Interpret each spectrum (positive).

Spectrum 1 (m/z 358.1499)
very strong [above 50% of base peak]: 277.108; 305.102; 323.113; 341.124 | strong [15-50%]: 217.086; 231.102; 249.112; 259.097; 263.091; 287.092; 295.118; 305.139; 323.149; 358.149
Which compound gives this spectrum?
The ion is C16H24NO8+. Estimated probability 1.00. Retention time: 3.4 min.
Annotated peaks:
  217.086: C13H13O3+
  231.102: C14H15O3+
  249.112: C14H17O4+
  259.097: C15H15O4+ (CH9NO4 lost)
  263.091: C14H15O5+ (C2H9NO3 lost)
  277.108: C15H17O5+ (CH7NO3 lost)
  287.092: C16H15O5+ (H9NO3 lost)
  295.118: C15H19O6+ (CH5NO2 lost)
  305.102: C16H17O6+ (2 H2O + NH3 lost)
  323.113: C16H19O7+ (H2O + NH3 lost)
  341.124: C16H21O8+ (NH3 lost)
  358.149: C16H24NO8+ (precursor)

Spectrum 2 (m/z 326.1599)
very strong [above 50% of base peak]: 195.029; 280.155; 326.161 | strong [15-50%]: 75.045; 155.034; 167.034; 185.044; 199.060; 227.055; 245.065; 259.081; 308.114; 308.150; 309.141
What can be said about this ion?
Ion C16H24NO6+, likely [M+H]+ of C16H23NO6; structure open. Estimated probability 0.90. Retention time: 3.4 min.
Annotated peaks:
  75.045: C3H7O2+
  155.034: C7H7O4+
  167.034: C8H7O4+
  185.044: C8H9O5+
  195.029: C9H7O5+
  199.060: C9H11O5+
  227.055: C10H11O6+ (C6H13N lost)
  280.155: C15H22NO4+ (CH2O2 lost)
  308.150: C16H22NO5+ (H2O lost)
  326.161: C16H24NO6+ (precursor)

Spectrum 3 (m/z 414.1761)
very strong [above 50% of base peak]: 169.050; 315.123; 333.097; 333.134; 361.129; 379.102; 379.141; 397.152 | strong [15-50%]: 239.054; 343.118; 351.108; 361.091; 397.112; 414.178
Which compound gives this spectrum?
Ion C19H28NO9+, likely [M+NH4]+ of C19H24O9; structure open. Estimated probability 0.96. Retention time: 3.5 min.
Annotated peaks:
  169.050: C8H9O4+
  315.123: C18H19O5+ (CH9NO4 lost)
  333.134: C18H21O6+ (CH7NO3 lost)
  343.118: C19H19O6+ (H9NO3 lost)
  351.108: C17H19O8+ (C2H9NO lost)
  361.129: C19H21O7+ (2 H2O + NH3 lost)
  379.141: C19H23O8+ (H2O + NH3 lost)
  397.152: C19H25O9+ (NH3 lost)
  414.178: C19H28NO9+ (precursor)

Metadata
Source given for the study: environmental samples
MS platform: Q Exactive
Preparation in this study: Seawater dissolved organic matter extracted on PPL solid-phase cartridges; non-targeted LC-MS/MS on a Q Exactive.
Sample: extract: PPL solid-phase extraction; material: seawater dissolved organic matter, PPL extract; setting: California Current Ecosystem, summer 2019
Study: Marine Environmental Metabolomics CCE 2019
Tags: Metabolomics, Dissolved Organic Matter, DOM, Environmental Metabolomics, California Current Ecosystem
